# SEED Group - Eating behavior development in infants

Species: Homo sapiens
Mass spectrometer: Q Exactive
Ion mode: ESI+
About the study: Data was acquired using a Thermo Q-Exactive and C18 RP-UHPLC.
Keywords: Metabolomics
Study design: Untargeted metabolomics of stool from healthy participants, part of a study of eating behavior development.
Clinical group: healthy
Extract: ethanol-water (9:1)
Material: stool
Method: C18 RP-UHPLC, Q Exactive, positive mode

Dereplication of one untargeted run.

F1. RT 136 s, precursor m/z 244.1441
[86.096,0.11] [C5H12N+ loss of C9H6N2O]
[118.065,0.04] [C8H8N+ loss of C6H10N2O]
[127.086,0.05] [C6H11N2O+ loss of C8H7N]
[157.076,0.06] [C10H9N2+ loss of C4H9NO]
[226.134,1.00] [C14H16N3+ loss of H2O]
[227.137,0.06]
[244.144,0.37] [precursor]
Call: C14H18N3O+; most likely C14H17N3O as [M+H]+. No structure assigned.
Chance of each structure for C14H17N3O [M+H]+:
  OC(C1=NCCCCN1)c1c[nH]c2ccccc12 (in silico), p=0.13
  other, p=0.87

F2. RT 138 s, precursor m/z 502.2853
[68.050,0.62] [C4H6N+]
[70.065,0.11] [C4H8N+]
[72.081,0.06] [C4H10N+]
[84.081,0.05] [C5H10N+]
[86.060,0.45] [C4H8NO+]
[86.096,0.09] [C5H12N+]
[87.044,0.31] [C4H7O2+]
[89.060,0.65] [C4H9O2+]
[100.076,0.05] [C5H10NO+]
[103.039,0.07] [C4H7O3+]
[114.055,0.46] [C5H8NO2+]
[114.091,0.03] [C6H12NO+]
[116.071,0.03] [C5H10NO2+]
[118.086,0.07] [C5H12NO2+]
[131.118,0.07]
[132.065,0.74] [C5H10NO3+]
[133.086,0.27]
[140.070,0.07] [C7H10NO2+]
[177.113,0.05] [C8H17O4+]
[438.268,0.03] [C20H40NO9+ loss of CH2O2 + H2O]
[455.164,0.06]
[483.195,0.08]
[484.198,0.08]
[484.273,0.10] [C21H42NO11+ loss of H2O]
[502.285,1.00] [precursor]
Call: Best ion formula, uncertain: C21H44NO12+.

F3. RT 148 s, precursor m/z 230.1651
[69.070,0.05] [C5H9+ loss of C9H11N3]
[84.081,0.51] [C5H10N+ loss of C9H10N2]
[86.096,0.74] [C5H12N+ loss of C9H8N2]
[101.107,0.05] [C5H13N2+ loss of C9H7N]
[111.092,0.33] [C6H11N2+ loss of C8H9N]
[118.065,0.04] [C8H8N+ loss of C6H12N2]
[121.065,0.30]
[130.065,0.55] [C9H8N+ loss of C5H12N2]
[145.076,0.62] [C9H9N2+ loss of C5H11N]
[213.139,0.56] [C14H17N2+ loss of NH3]
[214.142,0.04]
[230.165,1.00] [precursor]
Call: C14H20N3+; most likely C14H19N3 as [M+H]+. No structure assigned.

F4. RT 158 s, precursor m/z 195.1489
[58.995,0.08]
[69.070,0.06] [C5H9+ loss of C6H10N2O]
[72.081,0.04] [C4H10N+ loss of C7H9NO]
[80.050,0.05] [C5H6N+ loss of C6H13NO]
[82.065,0.08] [C5H8N+ loss of C6H11NO]
[84.081,0.15] [C5H10N+ loss of C6H9NO]
[85.028,0.24]
[86.096,0.73] [C5H12N+ loss of C6H7NO]
[86.990,0.05]
[89.060,0.30]
[94.065,0.13] [C6H8N+ loss of C5H11NO]
[98.060,0.05] [C5H8NO+ loss of C6H11N]
[98.096,0.04] [C6H12N+ loss of C5H7NO]
[110.060,0.05] [C6H8NO+ loss of C5H11N]
[111.092,0.05] [C6H11N2+ loss of C5H8O]
[122.060,0.08] [C7H8NO+ loss of C4H11N]
[133.086,0.06]
[136.112,0.82] [C9H14N+ loss of C2H5NO]
[150.092,0.04] [C9H12NO+ loss of C2H7N]
[150.128,1.00] [C10H16N+ loss of CH3NO]
[153.139,0.57] [C9H17N2+ loss of C2H2O]
[167.154,0.56] [C10H19N2+ loss of CO]
[172.133,0.04]
[178.122,0.12] [C11H16NO+ loss of NH3]
[195.149,0.78] [precursor]
Call: Composition C11H19N2O+; not identified further.

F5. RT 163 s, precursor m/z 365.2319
[81.070,0.16] [C6H9+]
[91.054,0.05] [C7H7+]
[93.070,0.06] [C7H9+]
[95.085,0.04] [C7H11+]
[105.070,0.17] [C8H9+]
[107.085,0.05] [C8H11+]
[119.085,0.10] [C9H11+]
[131.085,0.06] [C10H11+]
[145.101,0.06] [C11H13+]
[147.117,1.00] [C11H15+]
[148.120,0.06]
[149.132,0.05] [C11H17+]
[157.101,0.05] [C12H13+]
[173.096,0.05] [C12H13O+ loss of C9H20O4]
[175.112,0.05] [C12H15O+ loss of C9H18O4]
[251.179,0.13] [C19H23+ loss of C2H10O5]
[269.189,0.22] [C19H25O+ loss of C2H8O4]
[287.200,0.06] [C19H27O2+ loss of C2H6O3]
[293.189,0.07] [C21H25O+ loss of H8O4]
[311.200,0.20] [C21H27O2+ loss of 3 H2O]
[329.211,0.30] [C21H29O3+ loss of 2 H2O]
[347.222,0.20] [C21H31O4+ loss of H2O]
[365.232,0.11] [precursor]
Call: Composition C21H33O5+; not identified further.

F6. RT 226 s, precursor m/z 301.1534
[89.060,0.06]
[120.081,0.04] [C8H10N+ loss of C9H11NO3]
[122.060,0.29] [C7H8NO+ loss of C10H13NO2]
[138.091,0.04] [C8H12NO+ loss of C9H9NO2]
[180.102,1.00] [C10H14NO2+ loss of C7H7NO]
[301.154,0.12] [precursor]
Call: Composition C17H21N2O3+; not identified further.

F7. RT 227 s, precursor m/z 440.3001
[89.060,0.08]
[119.085,0.04] [C9H11+]
[157.101,0.07] [C12H13+]
[197.132,0.04] [C15H17+]
[209.132,0.09] [C16H17+]
[223.148,0.12] [C17H19+]
[227.143,0.05] [C16H19O+]
[235.148,0.07] [C18H19+]
[249.164,0.06]
[250.171,0.07]
[253.158,0.04]
[267.174,0.05]
[279.174,0.05]
[285.184,0.08]
[315.210,0.26]
[333.221,0.50]
[334.224,0.05]
[351.232,1.00] [C24H31O2+ loss of H11NO4]
[352.235,0.11]
[369.242,0.55] [C24H33O3+ loss of H9NO3]
[370.246,0.06]
[387.253,0.45] [C24H35O4+ loss of 2 H2O + NH3]
[388.256,0.05]
[405.263,0.17] [C24H37O5+ loss of H2O + NH3]
Call: C24H42NO6+; most likely C24H38O6 as [M+NH4]+. No structure assigned.
Chance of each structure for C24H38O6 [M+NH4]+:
  CC(CCC(=O)O)C1CCC2C3C(O)CC4CC(O)CCC4(C)C3C(=O)C(O)C12C, p=0.15
  CC(CCC(=O)O)C1CCC2C3C(=O)C(O)C4CC(O)CCC4(C)C3CC(O)C12C, p=0.11
  CC(CCC(=O)O)C1CCC2C3C(O)CC4CC(O)CCC4(C)C3(O)CC(=O)C12C, p=0.04
  other, p=0.70

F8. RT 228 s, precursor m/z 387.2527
[81.070,0.13]
[93.070,0.15] [C7H9+]
[95.085,0.15] [C7H11+]
[101.060,0.18]
[105.070,0.14] [C8H9+]
[107.085,0.13] [C8H11+]
[109.065,0.20]
[119.085,0.13] [C9H11+]
[133.101,0.12]
[143.085,0.14] [C11H11+]
[145.101,0.17] [C11H13+]
[157.101,0.27] [C12H13+]
[159.117,0.16] [C12H15+]
[169.101,0.13] [C13H13+]
[171.117,0.12] [C13H15+]
[184.076,0.38]
[195.117,0.23] [C15H15+ loss of C9H20O4]
[197.132,0.14] [C15H17+ loss of C9H18O4]
[209.132,0.27] [C16H17+ loss of C8H18O4]
[223.148,0.20] [C17H19+ loss of C7H16O4]
[227.143,0.15] [C16H19O+ loss of C8H16O3]
[229.097,0.23]
[299.200,0.16]
[315.210,0.21] [C24H27+ loss of H8O4]
[333.221,0.54] [C24H29O+ loss of 3 H2O]
[351.232,1.00] [C24H31O2+ loss of 2 H2O]
[369.242,0.91] [C24H33O3+ loss of H2O]
[387.253,0.76] [precursor]
Call: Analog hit: 3alpha,6beta,7beta,12alpha-Tetrahydroxy-5beta-cholan-24-oic Acid | CC(CCC(=O)O)C1CCC2C3C(O)C(O)C4CC(O)CCC4(C)C3CC(O)C12C | [M+H-2H2O]+ | delta -2.0157 | -H2. Ion formula C24H35O4+. The formula is firmer than the structure. Possibly an in-source product of F7.

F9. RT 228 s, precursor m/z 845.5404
[81.034,0.05] [C5H5O+]
[81.070,0.04] [C6H9+]
[87.044,0.04] [C4H7O2+]
[89.060,0.20]
[95.085,0.04] [C7H11+]
[105.069,0.05] [C8H9+]
[109.065,0.04] [C7H9O+]
[119.085,0.05] [C9H11+]
[133.086,0.10]
[157.102,0.05] [C12H13+]
[209.133,0.09] [C16H17+]
[223.148,0.11] [C17H19+]
[227.142,0.04] [C16H19O+]
[235.148,0.04] [C18H19+]
[253.159,0.04] [C18H21O+]
[267.173,0.05]
[279.175,0.04] [C20H23O+]
[285.185,0.07] [C19H25O2+]
[315.210,0.24] [C24H27+]
[333.221,0.54] [C24H29O+]
[334.222,0.05]
[351.232,1.00] [C24H31O2+]
[352.236,0.11]
[369.242,0.62] [C24H33O3+]
[370.248,0.05]
[387.253,0.51] [C24H35O4+]
[388.257,0.05]
[405.263,0.27] [C24H37O5+]
Call: Composition C48H77O12+; not identified further.

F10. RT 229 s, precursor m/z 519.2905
[81.034,0.10] [C5H5O+]
[84.081,1.00] [C5H10N+]
[86.096,0.08] [C5H12N+]
[89.060,0.09] [C4H9O2+]
[95.049,0.05] [C6H7O+]
[110.060,0.07] [C6H8NO+]
[111.044,0.05] [C6H7O2+]
[128.071,0.05] [C6H10NO2+]
[130.086,0.04] [C6H12NO2+]
[133.086,0.04]
[164.107,0.28] [C10H14NO+]
[176.107,0.14] [C11H14NO+]
[181.133,0.06] [C10H17N2O+]
[194.117,0.07] [C11H16NO2+]
[225.123,0.05] [C11H17N2O3+]
[357.239,0.04] [C18H33N2O5+ loss of C6H10O5]
[373.248,0.05] [C22H33N2O3+ loss of C2H10O7]
[391.259,0.06] [C22H35N2O4+ loss of C2H8O6]
[435.249,0.34] [C23H35N2O6+ loss of CH8O4]
[447.249,0.06] [C24H35N2O6+ loss of H8O4]
[465.259,0.12] [C24H37N2O7+ loss of 3 H2O]
Call: C24H43N2O10+; most likely C24H42N2O10 as [M+H]+. No structure assigned.

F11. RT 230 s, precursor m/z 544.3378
[87.044,0.07] [C4H7O2+]
[89.060,0.21]
[110.071,0.82] [C5H8N3+]
[133.086,0.10]
[156.077,1.00] [C6H10N3O2+]
[526.327,0.09] [C30H44N3O5+ loss of H2O]
[544.338,0.54] [precursor]
Call: C30H46N3O6+; most likely C30H45N3O6 as [M+H]+. No structure assigned.
Chance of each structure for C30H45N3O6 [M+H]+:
  CC(CCC(=O)NC(Cc1cnc[nH]1)C(=O)O)C1CCC2C3C(=O)C(O)C4CC(O)CCC4(C)C3CCC12C (in silico), p=0.15
  CC(CCC(=O)NC(Cc1cnc[nH]1)C(=O)O)C1CCC2C3C(=O)CC4C(O)C(O)CCC4(C)C3CCC12C (in silico), p=0.05
  other, p=0.80

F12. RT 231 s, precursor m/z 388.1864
[130.065,0.20] [C9H8N+]
[156.081,0.04] [C11H10N+]
[183.091,0.14] [C12H11N2+]
[184.076,1.00] [C12H10NO+]
[185.079,0.06]
[188.070,0.05] [C11H10NO2+]
[229.097,0.56] [C13H13N2O2+ loss of C7H13NO3]
[388.186,0.04] [precursor]
Call: Ion C20H26N3O5+; neutral C20H25N3O5, RDBE 10; structure open.

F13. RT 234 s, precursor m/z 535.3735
[84.081,1.00] [C5H10N+]
[87.044,0.16] [C4H7O2+]
[89.060,0.21]
[129.102,0.10] [C6H13N2O+]
[130.086,0.24] [C6H12NO2+]
[133.086,0.12]
[147.113,0.16] [C6H15N2O2+]
[214.953,0.05]
[227.144,0.04] [C16H19O+]
[317.225,0.04]
[335.236,0.09]
[454.331,0.04] [C29H44NO3+ loss of CH7NO3]
[471.173,0.04]
[499.353,0.06] [C30H47N2O4+ loss of 2 H2O]
[517.363,0.21] [C30H49N2O5+ loss of H2O]
[535.374,0.54] [precursor]
Call: C30H51N2O6+; most likely C30H50N2O6 as [M+H]+. No structure assigned.
Chance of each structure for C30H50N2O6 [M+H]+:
  CC(CCC(=O)NC(CCCCN)C(=O)O)C1CCC2C3C(=O)CC4CC(O)CCC4(C)C3CC(O)C12C (in silico), p=0.12
  other, p=0.88

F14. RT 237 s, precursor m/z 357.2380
[84.081,1.00] [C5H10N+]
[129.102,0.19] [C6H13N2O+]
[130.086,0.38] [C6H12NO2+]
[147.113,0.14] [C6H15N2O2+]
[293.221,0.07]
[321.217,0.10]
[339.228,0.04]
[357.238,0.16] [precursor]
Call: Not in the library, but it fragments like FA 11:1 amide of lysine offset by +43.9898 = +CO2. Formula C18H32N2O5, [M+H]+. Reads as a carboxyl group added. The formula is firmer than the structure.

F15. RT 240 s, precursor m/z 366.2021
[110.071,1.00] [C5H8N3+]
[156.077,0.38] [C6H10N3O2+]
[199.133,0.06] [C11H19O3+ loss of C7H9N3O2]
[302.185,0.11] [C17H24N3O2+ loss of CH2O2 + H2O]
[348.192,0.13] [C18H26N3O4+ loss of H2O]
[366.202,0.10] [precursor]
Call: C18H28N3O5+; most likely C18H27N3O5 as [M+H]+. No structure assigned.

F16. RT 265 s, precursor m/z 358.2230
[67.055,0.29] [C5H7+]
[69.070,0.11] [C5H9+]
[70.065,0.18] [C4H8N+]
[81.070,0.21] [C6H9+]
[84.081,0.67] [C5H10N+]
[85.028,0.15] [C4H5O2+]
[85.065,0.88] [C5H9O+]
[91.054,0.15] [C7H7+]
[93.070,0.21] [C7H9+]
[95.085,0.79] [C7H11+]
[102.091,0.42] [C5H12NO+]
[105.070,0.11] [C8H9+]
[107.086,0.14] [C8H11+]
[119.085,0.13] [C9H11+]
[128.071,0.14] [C6H10NO2+]
[133.101,0.29]
[147.117,0.34] [C11H15+]
[148.097,1.00] [C6H14NO3+]
[149.133,0.15] [C11H17+]
[165.127,0.12] [C11H17O+ loss of C7H15NO5]
[166.086,0.14] [C9H12NO2+ loss of C9H20O4]
[175.112,0.17] [C12H15O+ loss of C6H17NO5]
[193.122,0.46] [C12H17O2+ loss of C6H15NO4]
[238.143,0.17] [C13H20NO3+ loss of C5H12O3]
[276.195,0.14] [C17H26NO2+ loss of CH6O4]
[294.206,0.95] [C17H28NO3+ loss of CH2O2 + H2O]
[340.212,0.73] [C18H30NO5+ loss of H2O]
[358.221,0.34] [precursor]
Call: C18H32NO6+; most likely C18H31NO6 as [M+H]+. No structure assigned.

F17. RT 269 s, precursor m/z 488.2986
[70.065,0.02] [C4H8N+]
[72.081,0.01] [C4H10N+]
[73.029,0.05] [C3H5O2+]
[80.054,0.01]
[81.070,0.02] [C6H9+]
[85.028,0.01] [C4H5O2+]
[86.096,0.03] [C5H12N+]
[87.044,0.02] [C4H7O2+]
[89.060,0.09]
[93.070,0.02] [C7H9+]
[95.085,0.02] [C7H11+]
[102.068,0.01]
[107.085,0.02] [C8H11+]
[109.101,0.01] [C8H13+]
[119.085,0.01] [C9H11+]
[121.101,0.02] [C9H13+]
[133.086,0.04]
[133.101,0.01]
[147.117,0.01] [C11H15+]
[159.117,0.01] [C12H15+]
[177.112,0.01]
[254.198,0.01]
[413.266,0.09] [C24H38NaO4+ loss of C2H5NO2]
[414.266,0.01] [C25H36NO4+ loss of CH7NaO2]
[416.326,0.02]
[464.239,0.01]
[470.286,0.08] [C26H41NNaO5+ loss of H2O]
[488.297,1.00] [precursor]
Call: C26H43NNaO6+; most likely C26H43NO6 as [M+Na]+. No structure assigned.

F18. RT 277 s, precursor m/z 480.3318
[93.070,0.12] [C7H9+]
[95.085,0.21] [C7H11+]
[133.101,0.13]
[143.085,0.13] [C11H11+]
[145.101,0.13] [C11H13+]
[169.101,0.30] [C13H13+]
[183.117,0.12] [C14H15+]
[195.117,0.11] [C15H15+]
[197.132,0.12] [C15H17+]
[209.133,0.15] [C16H17+]
[211.148,0.12] [C16H19+]
[223.148,0.12] [C17H19+]
[237.164,0.19] [C18H21+]
[251.179,0.93] [C19H23+]
[252.184,0.11]
[269.190,0.21]
[283.169,0.32]
[287.200,0.25] [C19H27O2+ loss of C8H19NO4]
[309.184,0.20]
[345.258,0.17] [C26H33+ loss of CH13NO6]
[363.269,0.13] [C26H35O+ loss of CH11NO5]
[373.253,0.30]
[381.278,0.11] [C26H37O2+ loss of CH9NO4]
[391.263,1.00] [C27H35O2+ loss of H11NO4]
[392.267,0.13]
[409.274,0.75] [C27H37O3+ loss of H9NO3]
[427.284,0.69] [C27H39O4+ loss of 2 H2O + NH3]
[445.295,0.15] [C27H41O5+ loss of H2O + NH3]
Call: C27H46NO6+; most likely C27H42O6 as [M+NH4]+. No structure assigned.

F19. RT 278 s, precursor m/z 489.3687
[81.070,0.14] [C6H9+]
[85.029,0.07] [C4H5O2+]
[86.096,0.12] [C5H12N+]
[89.060,0.12]
[93.070,0.06] [C7H9+]
[95.085,0.10] [C7H11+]
[105.070,0.06] [C8H9+]
[107.085,0.10] [C8H11+]
[109.101,0.07] [C8H13+]
[119.086,0.05] [C9H11+]
[121.101,0.09] [C9H13+]
[133.086,0.06]
[133.101,0.06]
[135.117,0.13] [C10H15+]
[147.116,0.09] [C11H15+]
[149.132,0.07] [C11H17+]
[161.132,0.11] [C12H17+]
[175.148,0.10] [C13H19+]
[189.164,0.05] [C14H21+]
[201.164,0.05] [C15H21+]
[275.200,0.05] [C18H27O2+]
[321.257,0.06]
[339.268,0.06] [C24H35O+ loss of C5H14N2O3]
[357.279,0.72] [C24H37O2+ loss of C5H12N2O2]
[385.136,0.11]
[403.147,0.28]
[421.159,0.05]
[489.370,1.00] [precursor]
Call: Composition C29H49N2O4+; not identified further. This ion alone may not settle the call.

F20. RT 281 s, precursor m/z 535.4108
[73.029,0.04] [C3H5O2+]
[81.070,0.06] [C6H9+]
[86.096,0.23] [C5H12N+]
[87.044,0.04] [C4H7O2+]
[89.060,0.14]
[93.070,0.04] [C7H9+]
[95.085,0.05] [C7H11+]
[109.101,0.04] [C8H13+]
[119.086,0.04] [C9H11+]
[128.107,0.38] [C7H14NO+]
[133.086,0.07]
[145.102,0.04]
[145.133,1.00] [C7H17N2O+]
[147.117,0.04] [C11H15+]
[159.117,0.05] [C12H15+]
[209.133,0.06] [C16H17+]
[213.164,0.07] [C16H21+]
[227.144,0.05] [C16H19O+]
[227.176,0.14] [C12H23N2O2+]
[319.241,0.10]
[337.252,0.22]
[481.379,0.66] [C31H49N2O2+ loss of 3 H2O]
[482.382,0.09]
[499.390,0.18] [C31H51N2O3+ loss of 2 H2O]
[517.398,0.04] [C31H53N2O4+ loss of H2O]
Call: C31H55N2O5+; most likely C31H54N2O5 as [M+H]+. No structure assigned. Class: Steroids and steroid derivatives.

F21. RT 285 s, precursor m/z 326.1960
[70.065,0.65] [C4H8N+]
[81.070,0.05] [C6H9+]
[89.060,0.07]
[114.055,0.07] [C5H8NO2+]
[116.071,1.00] [C5H10NO2+]
[133.101,0.09]
[147.117,0.11] [C11H15+ loss of C6H13NO5]
[165.127,0.06] [C11H17O+ loss of C6H11NO4]
[175.112,0.05] [C12H15O+ loss of C5H13NO4]
[193.122,0.15] [C12H17O2+ loss of C5H11NO3]
[308.185,0.55] [C17H26NO4+ loss of H2O]
[309.188,0.05]
[326.197,0.08] [precursor]
Call: Composition C17H28NO5+; not identified further.

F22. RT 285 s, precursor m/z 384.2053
[57.070,0.06] [C4H9+]
[85.101,1.00] [C6H13+]
[99.008,0.18] [C4H3O3+]
[101.023,0.08] [C4H5O3+]
[180.980,0.26] [C4H5O6S+]
[198.991,0.84] [C4H7O7S+ loss of C12H27N]
Call: C16H34NO7S+; most likely C16H30O7S as [M+NH4]+. No structure assigned.
Chance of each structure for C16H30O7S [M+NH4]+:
  1,4-di(hexan-2-yloxy)-1,4-dioxobutane-2-sulfonic acid, CCCCC(C)OC(=O)CC(C(=O)OC(C)CCCC)S(=O)(=O)O, p=0.06
  CC(C)CC(C)OC(=O)CC(C(=O)OC(C)CC(C)C)S(=O)(=O)O, p=0.05
  1,4-bis(2-ethylbutoxy)-1,4-dioxobutane-2-sulfonic acid, CCC(CC)COC(=O)CC(C(=O)OCC(CC)CC)S(=O)(=O)O, p=0.04
  1,4-dihexoxy-1,4-dioxobutane-2-sulfonic acid, CCCCCCOC(=O)CC(C(=O)OCCCCCC)S(=O)(=O)O, p=0.03
  CC(OC(=O)CC(C(=O)OC(C)C(C)(C)C)S(=O)(=O)O)C(C)(C)C, p=0.03
  other, p=0.79
